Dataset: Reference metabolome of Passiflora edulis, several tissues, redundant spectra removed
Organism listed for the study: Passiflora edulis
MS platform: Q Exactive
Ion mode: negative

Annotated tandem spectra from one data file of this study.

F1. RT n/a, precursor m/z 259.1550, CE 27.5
Strong (> 50 %): 59.0125, 217.1441 [C11H21O4- (C2H2O lost)]. Medium (10–50 %): 85.0646, 171.1385 [C10H19O2- (C3H4O3 lost)], 199.1332, 209.1178 [C12H17O3- (CH6O2 lost)], 259.1545 [C13H23O5- (precursor)]. Weak (≤ 10 %): 57.0331, 83.0491, 99.0803, 141.1277, 185.1171, 218.1469, 227.1286.
Interpretation: Ion formula C13H23O5-; adduct and structure open.

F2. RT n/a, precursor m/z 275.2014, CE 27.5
Strong (> 50 %): 231.2113 [C17H27- (CO2 lost)]. Medium (10–50 %): 232.2151, 275.2010 [C18H27O2- (precursor)]. Weak (≤ 10 %): 59.0203, 101.0564, 112.1075.
Interpretation: Ion formula C18H27O2-; adduct and structure open.

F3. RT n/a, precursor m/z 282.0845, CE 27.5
Strong (> 50 %): 150.0412 [C4H8NO5-]. Medium (10–50 %): 133.0146 [C4H5O5-], 282.0844 [C10H12N5O5- (precursor)]. Weak (≤ 10 %): 59.0125, 107.0353 [C3H7O4-], 108.0193, 126.0299, 151.0257.
Interpretation: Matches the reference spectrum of Guanosine. Formula C10H13N5O5, ion [M-H]-, structure N=c1nc(O)c2ncn(C3OC(CO)C(O)C3O)c2[nH]1. Belongs to Nucleosides, nucleotides, and analogues > Purine nucleosides.

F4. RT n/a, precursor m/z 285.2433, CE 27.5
Strong (> 50 %): 239.2375 [C16H31O- (CH2O2 lost)], 285.2433 [C17H33O3- (precursor)]. Weak (≤ 10 %): 211.2054, 237.2227 [C16H29O- (CH4O2 lost)], 240.2408.
Interpretation: Ion formula C17H33O3-; adduct and structure open. Class: Fatty Acyls.

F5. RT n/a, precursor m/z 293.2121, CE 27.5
Strong (> 50 %): 171.1018, 275.2014 [C18H27O2- (H2O lost)], 293.2121 [C18H29O3- (precursor)]. Medium (10–50 %): 121.1011. Weak (≤ 10 %): 59.0123, 172.1051, 185.1171, 231.2109, 276.2049.
Interpretation: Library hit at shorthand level: FA 18:3;O | C18H30O3 | [M-H]-. Class: fatty acid.

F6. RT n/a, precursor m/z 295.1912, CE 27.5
Strong (> 50 %): 277.1806 [C17H25O3- (H2O lost)], 295.1915 [C17H27O4- (precursor)]. Weak (≤ 10 %): 59.0113, 71.0113, 101.0219, 125.0946, 151.1117, 163.1121, 179.1428, 181.1224, 223.1332, 233.1905, 259.1697, 278.1837.
Interpretation: Ion formula C17H27O4-; adduct and structure open.

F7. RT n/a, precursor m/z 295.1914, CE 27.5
Strong (> 50 %): 277.1807 [C17H25O3- (H2O lost)], 295.1917 [C17H27O4- (precursor)]. Weak (≤ 10 %): 59.0125, 83.0490, 99.0803, 101.0597, 127.0753, 151.1119, 181.1228, 193.1231 [C12H17O2-], 211.1333, 233.1912 [C16H25O- (CH2O3 lost)], 259.1704 [C17H23O2- (2 H2O lost)], 278.1838.
Interpretation: Ion formula C17H27O4-; adduct and structure open.

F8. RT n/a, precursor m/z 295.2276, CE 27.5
Strong (> 50 %): 295.2274 [C18H31O3- (precursor)]. Medium (10–50 %): 195.1383, 277.2171 [C18H29O2- (H2O lost)]. Weak (≤ 10 %): 57.0330, 59.0125, 71.0124, 85.0282, 101.0231, 113.0960, 161.0449, 179.1432, 181.1225, 196.1419, 278.2209.
Interpretation: C18H32O3, seen as [M-H]-: FA 18:2;O. Compound class: fatty acid.

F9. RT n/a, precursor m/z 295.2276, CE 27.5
Strong (> 50 %): 295.2274 [C18H31O3- (precursor)]. Medium (10–50 %): 195.1383, 277.2171 [C18H29O2- (H2O lost)]. Weak (≤ 10 %): 57.0330, 59.0125, 71.0124, 85.0282, 101.0231, 113.0960, 161.0449, 179.1432, 181.1225, 196.1419, 278.2209.
Interpretation: [M-H]- of FA 18:2;O, C18H32O3; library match, given at the level the spectrum supports. Belongs to fatty acid.

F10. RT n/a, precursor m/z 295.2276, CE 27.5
Strong (> 50 %): 295.2277 [C18H31O3- (precursor)]. Medium (10–50 %): 195.1382, 277.2172 [C18H29O2- (H2O lost)]. Weak (≤ 10 %): 54.9217, 57.0331, 59.0125, 99.0801, 113.0959, 129.0909, 179.1437 [C12H19O-], 181.1228 [C11H17O2-], 183.1389 [C11H19O2-], 196.1420, 278.2203.
Interpretation: C18H32O3, seen as [M-H]-: FA 18:2;O. Class: fatty acid.

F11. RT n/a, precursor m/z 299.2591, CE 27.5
Strong (> 50 %): 299.2590 [C18H35O3- (precursor)]. Medium (10–50 %): 253.2534 [C17H33O- (CH2O2 lost)]. Weak (≤ 10 %): 71.0158, 145.0282, 251.2386 [C17H31O- (CH4O2 lost)], 254.2567.
Interpretation: Ion formula C18H35O3-; adduct and structure open. Class: Fatty Acyls.

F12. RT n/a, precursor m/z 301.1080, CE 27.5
Strong (> 50 %): 271.0612 [C15H11O5- (C2H6 lost)], 286.0844 [C16H14O5-•]. Medium (10–50 %): 227.0344, 228.0415, 240.0423, 253.0501, 255.0660 [C15H11O4- (C2H6O lost)], 256.0374, 270.0894 [C16H14O4-•], 301.1080 [C17H17O5- (precursor)]. Weak (≤ 10 %): 183.0443, 211.0397 [C13H7O3- (C4H10O2 lost)], 225.0550, 243.0657.
Interpretation: C17H17O5-; most likely C17H18O5 as [M-H]-. No structure assigned.

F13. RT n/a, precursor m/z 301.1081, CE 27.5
Strong (> 50 %): 255.0659 [C15H11O4- (C2H6O lost)], 270.0897 [C16H14O4-•]. Medium (10–50 %): 165.0549, 225.0553 [C14H9O3- (C3H8O2 lost)], 240.0424 [C14H8O4-•], 240.0784, 241.0499, 253.0500, 256.0723, 268.0738 [C16H12O4-•], 271.0614 [C15H11O5- (C2H6 lost)], 271.0967, 286.0849 [C16H14O5-•], 301.1081 [C17H17O5- (precursor)].
Interpretation: C17H17O5-; most likely C17H18O5 as [M-H]-. No structure assigned.

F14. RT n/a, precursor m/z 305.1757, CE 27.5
Strong (> 50 %): 305.1755 [C18H25O4- (precursor)]. Medium (10–50 %): 243.1751 [C17H23O- (CH2O3 lost)], 287.1649 [C18H23O3- (H2O lost)]. Weak (≤ 10 %): 59.0124, 71.0489, 125.0962, 171.1015, 189.1274, 209.1175, 247.1335 [C15H19O3- (C3H6O lost)], 249.1488, 261.1857 [C17H25O2- (CO2 lost)], 277.1804, 288.1678.
Interpretation: Ion formula C18H25O4-; adduct and structure open.

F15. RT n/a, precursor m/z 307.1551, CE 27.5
Strong (> 50 %): 261.1493 [C16H21O3- (CH2O2 lost)], 307.1549 [C17H23O5- (precursor)]. Medium (10–50 %): 136.0520, 289.1445 [C17H21O4- (H2O lost)]. Weak (≤ 10 %): 59.0125, 71.0126, 122.0363, 135.0441, 150.0313, 233.1543 [C15H21O2- (C2H2O3 lost)], 235.1701 [C15H23O2- (C2O3 lost)], 245.1180, 262.1531, 279.1604.
Interpretation: Ion formula C17H23O5-; adduct and structure open.

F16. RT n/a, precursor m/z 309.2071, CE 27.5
Strong (> 50 %): 309.2070 [C18H29O4- (precursor)]. Medium (10–50 %): 291.1966 [C18H27O3- (H2O lost)]. Weak (≤ 10 %): 113.0958, 115.0752, 165.1273, 181.1226, 193.1227, 195.1380, 211.1328, 221.1536, 240.1369, 247.2064 [C17H27O- (CH2O3 lost)], 273.1862 [C18H25O2- (2 H2O lost)], 292.1992.
Interpretation: Ion formula C18H29O4-; adduct and structure open. Class: Fatty Acyls.

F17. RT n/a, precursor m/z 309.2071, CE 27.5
Strong (> 50 %): 291.1965 [C18H27O3- (H2O lost)], 309.2071 [C18H29O4- (precursor)]. Medium (10–50 %): 99.0076, 151.0756, 171.1019, 209.1544 [C13H21O2-]. Weak (≤ 10 %): 59.0124, 137.0963, 151.0390, 152.0834, 165.1274, 211.1332, 247.2062, 273.1855.
Interpretation: Ion formula C18H29O4-; adduct and structure open.

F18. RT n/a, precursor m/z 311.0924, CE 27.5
Strong (> 50 %): 296.0688 [C17H12O5-•], 311.0922 [C18H15O5- (precursor)]. Medium (10–50 %): 239.0711 [C15H11O3- (C3H4O2 lost)], 253.0501, 267.0661 [C16H11O4- (C2H4O lost)], 281.0463 [C16H9O5- (C2H6 lost)], 295.0610 [C17H11O5- (CH4 lost)], 297.0758. Weak (≤ 10 %): 121.0284, 225.0549, 237.0555 [C15H9O3- (C3H6O2 lost)], 265.0499, 268.0726, 280.0731.
Interpretation: C18H15O5-; most likely C18H16O5 as [M-H]-. No structure assigned.

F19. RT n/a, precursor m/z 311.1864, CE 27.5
Strong (> 50 %): 267.1964 [C16H27O3- (CO2 lost)]. Medium (10–50 %): 293.1761 [C17H25O4- (H2O lost)], 311.1862 [C17H27O5- (precursor)]. Weak (≤ 10 %): 59.0124, 167.1430, 249.1861 [C16H25O2- (CH2O3 lost)], 268.1993, 275.1650 [C17H23O3- (2 H2O lost)], 293.2113, 294.1802.
Interpretation: C17H27O5-; most likely C17H28O5 as [M-H]-. No structure assigned.
Candidates for C17H28O5 [M-H]-, with the chance of each: 11-(2-hydroxy-3,4-dimethyl-5-oxofuran-2-yl)undecanoic acid, CC1=C(C)C(O)(CCCCCCCCCCC(=O)O)OC1=O 0.35; none of these 0.65

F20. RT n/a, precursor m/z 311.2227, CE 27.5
Strong (> 50 %): 293.2121 [C18H29O3- (H2O lost)], 311.2226 [C18H31O4- (precursor)]. Medium (10–50 %): 211.1335 [C12H19O3-]. Weak (≤ 10 %): 59.0126, 113.0961, 129.0911, 163.1119, 171.1019, 181.1223, 197.1180 [C11H17O3-], 199.1342 [C11H19O3-], 213.1493 [C12H21O3- (C6H10O lost)], 249.2215, 294.2156.
Interpretation: Ion formula C18H31O4-; adduct and structure open.
